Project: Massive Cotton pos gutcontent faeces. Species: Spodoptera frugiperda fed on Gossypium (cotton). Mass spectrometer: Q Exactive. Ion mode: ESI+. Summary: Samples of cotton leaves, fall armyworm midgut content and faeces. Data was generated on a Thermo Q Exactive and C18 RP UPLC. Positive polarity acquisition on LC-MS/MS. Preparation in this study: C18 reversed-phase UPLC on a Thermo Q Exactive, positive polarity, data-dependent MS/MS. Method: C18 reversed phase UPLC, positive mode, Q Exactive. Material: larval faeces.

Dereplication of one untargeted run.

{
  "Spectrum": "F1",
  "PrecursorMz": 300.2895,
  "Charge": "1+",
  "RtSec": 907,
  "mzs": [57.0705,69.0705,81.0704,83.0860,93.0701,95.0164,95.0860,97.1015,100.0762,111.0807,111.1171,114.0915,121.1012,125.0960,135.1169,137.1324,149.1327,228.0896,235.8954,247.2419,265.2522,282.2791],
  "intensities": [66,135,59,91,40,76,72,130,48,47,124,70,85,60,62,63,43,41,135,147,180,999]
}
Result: The ion is C18H38NO2+.

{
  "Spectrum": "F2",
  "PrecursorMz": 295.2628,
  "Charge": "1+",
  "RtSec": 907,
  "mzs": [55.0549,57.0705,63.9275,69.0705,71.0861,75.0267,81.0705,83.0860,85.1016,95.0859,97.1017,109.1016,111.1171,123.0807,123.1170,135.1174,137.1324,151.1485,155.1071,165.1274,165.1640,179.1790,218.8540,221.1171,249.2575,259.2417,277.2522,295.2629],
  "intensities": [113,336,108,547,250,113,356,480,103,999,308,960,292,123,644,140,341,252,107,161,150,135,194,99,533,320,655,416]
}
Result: The ion is C19H35O2+.

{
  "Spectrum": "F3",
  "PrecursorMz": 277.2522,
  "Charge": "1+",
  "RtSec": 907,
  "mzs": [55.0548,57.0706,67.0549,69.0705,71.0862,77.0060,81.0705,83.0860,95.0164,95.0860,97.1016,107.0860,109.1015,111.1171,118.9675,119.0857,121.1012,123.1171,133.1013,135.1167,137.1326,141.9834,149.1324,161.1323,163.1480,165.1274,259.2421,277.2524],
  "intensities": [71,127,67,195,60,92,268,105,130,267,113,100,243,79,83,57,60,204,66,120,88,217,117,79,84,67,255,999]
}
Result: The ion is C19H33O+. Possibly an in-source product of F2.

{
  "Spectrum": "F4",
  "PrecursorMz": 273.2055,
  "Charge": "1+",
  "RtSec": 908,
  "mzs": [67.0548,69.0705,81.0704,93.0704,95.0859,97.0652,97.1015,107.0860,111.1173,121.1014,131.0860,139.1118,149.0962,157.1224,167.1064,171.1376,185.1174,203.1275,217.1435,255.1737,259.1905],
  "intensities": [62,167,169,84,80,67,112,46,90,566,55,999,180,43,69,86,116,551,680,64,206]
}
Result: Ion C15H29O4+, likely [M+H]+ of C15H28O4; structure open. Class: Fatty Acyls.
Candidates for C15H28O4 [M+H]+, with the chance of each: 10-O-butyl 1-O-methyl decanedioate, CCCCOC(=O)CCCCCCCCC(=O)OC 0.48; none of these 0.52

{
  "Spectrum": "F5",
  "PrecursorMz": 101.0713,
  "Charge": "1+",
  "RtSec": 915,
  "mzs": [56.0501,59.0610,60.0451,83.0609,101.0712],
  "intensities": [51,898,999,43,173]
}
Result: The ion is C4H9N2O+.

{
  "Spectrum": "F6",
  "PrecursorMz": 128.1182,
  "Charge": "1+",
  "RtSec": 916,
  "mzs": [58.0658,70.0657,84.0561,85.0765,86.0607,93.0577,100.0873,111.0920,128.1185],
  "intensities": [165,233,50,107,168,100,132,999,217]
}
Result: The ion is C6H14N3+.
Candidates for C6H13N3 [M+H]+, with the chance of each: 3-(3-aminopropylamino)propanenitrile, N#CCCNCCCN 0.10; (2-methyl-1,4,5,6-tetrahydropyrimidin-6-yl)methanamine, CC1=NCCC(CN)N1 0.06; none of these 0.84

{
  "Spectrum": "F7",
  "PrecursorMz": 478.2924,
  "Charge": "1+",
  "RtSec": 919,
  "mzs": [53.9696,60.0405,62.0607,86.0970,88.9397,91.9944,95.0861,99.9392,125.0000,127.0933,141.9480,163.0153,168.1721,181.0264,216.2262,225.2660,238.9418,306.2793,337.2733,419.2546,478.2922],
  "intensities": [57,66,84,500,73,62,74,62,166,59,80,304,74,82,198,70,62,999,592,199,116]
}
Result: lysophosphatidylethanolamine; LPE 18:2; C23H44NO7P; [M+H]+.

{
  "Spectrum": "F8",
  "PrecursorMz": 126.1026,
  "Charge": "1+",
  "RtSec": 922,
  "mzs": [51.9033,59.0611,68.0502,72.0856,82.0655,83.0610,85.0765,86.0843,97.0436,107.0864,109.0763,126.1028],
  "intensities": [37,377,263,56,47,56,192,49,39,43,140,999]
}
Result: The ion is C6H12N3+.
